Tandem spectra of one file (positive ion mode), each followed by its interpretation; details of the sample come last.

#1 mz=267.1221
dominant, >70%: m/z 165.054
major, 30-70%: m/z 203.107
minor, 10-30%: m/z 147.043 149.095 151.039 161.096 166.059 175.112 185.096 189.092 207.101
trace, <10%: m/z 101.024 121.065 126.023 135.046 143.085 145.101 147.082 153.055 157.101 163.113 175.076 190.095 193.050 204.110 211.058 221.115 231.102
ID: The ion is C14H19O5+. Retention 277 s.
Peaks: m/z 121.065 C8H9O+; m/z 143.085 C11H11+; m/z 145.101 C11H13+; m/z 147.043 C9H7O2+; m/z 149.095 C10H13O+; m/z 151.039 C8H7O3+; m/z 153.055 C8H9O3+; m/z 157.101 C12H13+; m/z 161.096 C11H13O+; m/z 163.113 C11H15O+; m/z 165.054 C9H9O3+; m/z 175.076 C11H11O2+ (C3H8O3 lost); m/z 175.112 C12H15O+ (C2H4O4 lost); m/z 185.096 C13H13O+ (CH6O4 lost); m/z 189.092 C12H13O2+ (C2H6O3 lost); m/z 193.050 C10H9O4+ (C4H10O lost); m/z 203.107 C13H15O2+ (CH2O2 + H2O lost); m/z 207.101 C12H15O3+ (C2H4O2 lost); m/z 231.102 C14H15O3+ (2 H2O lost)

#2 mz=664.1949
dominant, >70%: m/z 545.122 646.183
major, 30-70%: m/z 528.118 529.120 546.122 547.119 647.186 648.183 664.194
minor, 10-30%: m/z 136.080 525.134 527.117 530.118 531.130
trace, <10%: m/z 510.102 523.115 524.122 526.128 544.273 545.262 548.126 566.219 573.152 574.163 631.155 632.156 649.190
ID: Best formula C30H36BrF2N5O5 as [M+H]+; not identified further. Retention 297 s.
Peaks: m/z 523.115 C23H26BrF2N4O3+; m/z 524.122 C28H28BrFNO3+; m/z 525.134 C28H28BrF2N2O+; m/z 527.117 C26H28BrN2O5+; m/z 529.120 C25H28BrN3O5+•; m/z 544.273 C28H36F2N5O4+; m/z 547.119 C28H24BrF2N5+•; m/z 646.183 C30H35BrF2N5O4+ (H2O lost); m/z 664.194 precursor

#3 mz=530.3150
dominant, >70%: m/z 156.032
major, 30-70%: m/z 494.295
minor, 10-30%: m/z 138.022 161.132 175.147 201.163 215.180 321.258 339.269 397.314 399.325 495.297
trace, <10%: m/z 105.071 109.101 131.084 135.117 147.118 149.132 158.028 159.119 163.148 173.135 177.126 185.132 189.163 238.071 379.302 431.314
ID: Ion C27H48NO7S+, likely [M+H]+ of C27H47NO7S; structure open. Retention 298 s.
Candidates for C27H47NO7S [M+H]+, with the chance of each: CC(CCC(=O)NC(CO)CS(=O)(=O)O)C1CCC2C3CCC4CC(O)CCC4(C)C3CC(O)C12C, p=0.13; CC(CCC(=O)NC(CO)CS(=O)(=O)O)C1CCC2C3C(O)CC4CC(O)CCC4(C)C3CCC12C (in silico), p=0.10; CC(CCC(=O)NCC(O)CS(=O)(=O)O)C1CCC2C3C(O)CC4CC(O)CCC4(C)C3CCC12C (in silico), p=0.04; other, p=0.73
Peaks: m/z 109.101 C8H13+; m/z 135.117 C10H15+; m/z 138.022 C3H8NO3S+; m/z 147.118 C11H15+; m/z 149.132 C11H17+; m/z 156.032 C3H10NO4S+; m/z 161.132 C12H17+; m/z 163.148 C12H19+; m/z 173.135 C10H21S+; m/z 175.147 C13H19+; m/z 177.126 C12H17O+; m/z 185.132 C14H17+; m/z 215.180 C16H23+; m/z 238.071 C11H12NO5+; m/z 321.258 C24H33+; m/z 339.269 C24H35O+; m/z 379.302 C24H43OS+; m/z 397.314 C24H45O2S+; m/z 494.295 C27H44NO5S+ (2 H2O lost)

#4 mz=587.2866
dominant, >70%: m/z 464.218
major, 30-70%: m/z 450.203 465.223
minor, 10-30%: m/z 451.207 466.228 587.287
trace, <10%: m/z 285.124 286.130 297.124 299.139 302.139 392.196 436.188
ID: Ion C33H39N4O6+, likely [M+H]+ of C33H38N4O6; structure open. Class: Tetrapyrroles and derivatives. Retention 300 s.
Candidates for C33H38N4O6 [M+H]+, with the chance of each: C=CC1=C(C)C(Cc2[nH]c(C=c3[nH]c(=CC4=NC(=O)C(C)C4=CC)c(C)c3CCC(=O)O)c(CCC(=O)O)c2C)NC1=O, p=0.30; other, p=0.70
Peaks: m/z 297.124 C17H17N2O3+; m/z 299.139 C17H19N2O3+; m/z 302.139 C17H20NO4+; m/z 392.196 C23H26N3O3+; m/z 450.203 C25H28N3O5+; m/z 464.218 C26H30N3O5+; m/z 587.287 precursor

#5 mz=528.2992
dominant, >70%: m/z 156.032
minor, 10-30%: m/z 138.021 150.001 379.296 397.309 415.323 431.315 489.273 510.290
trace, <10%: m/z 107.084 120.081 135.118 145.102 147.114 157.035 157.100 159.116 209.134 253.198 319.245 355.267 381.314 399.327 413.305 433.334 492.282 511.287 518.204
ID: The ion is C27H46NO7S+. Class: Steroids and steroid derivatives. Retention 307 s.
Peaks: m/z 120.081 C8H10N+; m/z 135.118 C10H15+; m/z 145.102 C11H13+; m/z 150.001 C7H4NOS+; m/z 156.032 C3H10NO4S+; m/z 157.100 C12H13+; m/z 253.198 C16H29S+; m/z 319.245 C21H35S+; m/z 355.267 C21H39O2S+; m/z 431.315 C27H43O4+ (H3NO3S lost)

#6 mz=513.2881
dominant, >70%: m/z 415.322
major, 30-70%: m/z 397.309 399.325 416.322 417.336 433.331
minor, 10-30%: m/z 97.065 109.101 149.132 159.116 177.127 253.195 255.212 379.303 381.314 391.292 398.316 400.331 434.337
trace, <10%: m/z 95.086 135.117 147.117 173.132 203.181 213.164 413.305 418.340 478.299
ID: The ion is C27H45O7S+. Class: Steroids and steroid derivatives. Retention 344 s.
Peaks: m/z 95.086 C7H11+; m/z 97.065 C6H9O+; m/z 109.101 C8H13+; m/z 135.117 C10H15+; m/z 147.117 C11H15+; m/z 149.132 C11H17+; m/z 159.116 C12H15+; m/z 173.132 C13H17+; m/z 177.127 C12H17O+; m/z 213.164 C16H21+; m/z 253.195 C19H25+; m/z 379.303 C24H43OS+; m/z 413.305 C27H41O3+ (H4O4S lost); m/z 415.322 C27H43O3+ (H2O4S lost); m/z 417.336 C27H45O3+ (O4S lost); m/z 433.331 C27H45O4+ (SO3 lost)

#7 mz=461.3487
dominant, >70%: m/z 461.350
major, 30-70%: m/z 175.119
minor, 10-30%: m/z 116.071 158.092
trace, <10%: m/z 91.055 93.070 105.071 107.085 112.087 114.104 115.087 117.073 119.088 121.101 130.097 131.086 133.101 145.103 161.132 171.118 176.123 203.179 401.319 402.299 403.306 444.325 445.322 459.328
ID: [M+H]+ of FA 20:4 amide of arginine, C26H44N4O3; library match, given at the level the spectrum supports. Retention 359 s.
Peaks: m/z 93.070 C7H9+; m/z 105.071 C8H9+; m/z 107.085 C8H11+; m/z 112.087 C5H10N3+; m/z 115.087 C5H11N2O+; m/z 116.071 C5H10NO2+; m/z 121.101 C9H13+; m/z 130.097 C5H12N3O+; m/z 131.086 C10H11+; m/z 133.101 C10H13+; m/z 158.092 C6H12N3O2+; m/z 161.132 C12H17+; m/z 175.119 C6H15N4O2+; m/z 203.179 C15H23+; m/z 402.299 C23H38N4O2+•; m/z 403.306 C23H39N4O2+ (C3H6O lost); m/z 461.350 precursor

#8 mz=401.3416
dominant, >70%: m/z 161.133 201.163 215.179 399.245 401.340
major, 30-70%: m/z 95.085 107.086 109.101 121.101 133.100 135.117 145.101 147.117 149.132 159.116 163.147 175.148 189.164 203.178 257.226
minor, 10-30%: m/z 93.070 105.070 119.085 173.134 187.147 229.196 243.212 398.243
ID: The ion is C27H45O2+. Retention 362 s.
Candidates, with the chance of each: CC(CCCC(CO)CO)C1CCC2C3C(O)CC4CC(O)CCC4(C)C3CCC12C as [M+H-2H2O]+, p=0.07; 3beta-Hydroxy-5beta-cholestan-26-oic acid, CC(CCCC(C)C1CCC2C3CCC4CC(O)CCC4(C)C3CCC12C)C(=O)O as [M+H-H2O]+, p=0.03; CC(CCCC(CO)CO)C1CCC2C3CCC4CC(O)CCC4(C)C3CC(O)C12C as [M+H-2H2O]+ (in silico), p=0.03; other, p=0.87
Peaks: m/z 93.070 C7H9+; m/z 95.085 C7H11+; m/z 105.070 C8H9+; m/z 107.086 C8H11+; m/z 109.101 C8H13+; m/z 119.085 C9H11+; m/z 121.101 C9H13+; m/z 133.100 C10H13+; m/z 135.117 C10H15+; m/z 145.101 C11H13+; m/z 147.117 C11H15+; m/z 149.132 C11H17+; m/z 159.116 C12H15+; m/z 161.133 C12H17+; m/z 163.147 C12H19+; m/z 175.148 C13H19+; m/z 187.147 C14H19+; m/z 189.164 C14H21+; m/z 201.163 C15H21+; m/z 215.179 C16H23+; m/z 229.196 C17H25+; m/z 257.226 C19H29+; m/z 401.340 precursor

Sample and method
Source: Kyphosus hawaiiensis
Instrument: maXis
Study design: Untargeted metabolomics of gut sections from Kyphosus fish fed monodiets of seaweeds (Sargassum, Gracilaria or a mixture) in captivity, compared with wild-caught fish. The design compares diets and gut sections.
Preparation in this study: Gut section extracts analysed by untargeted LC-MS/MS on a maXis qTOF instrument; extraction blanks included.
Sample: setting: farmed; material: gut (foregut or midgut); treatment: mixed Sargassum and Gracilaria diet
Study: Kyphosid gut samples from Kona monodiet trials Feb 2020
Keywords: fish, seaweed, digestion, metabolomics
Repository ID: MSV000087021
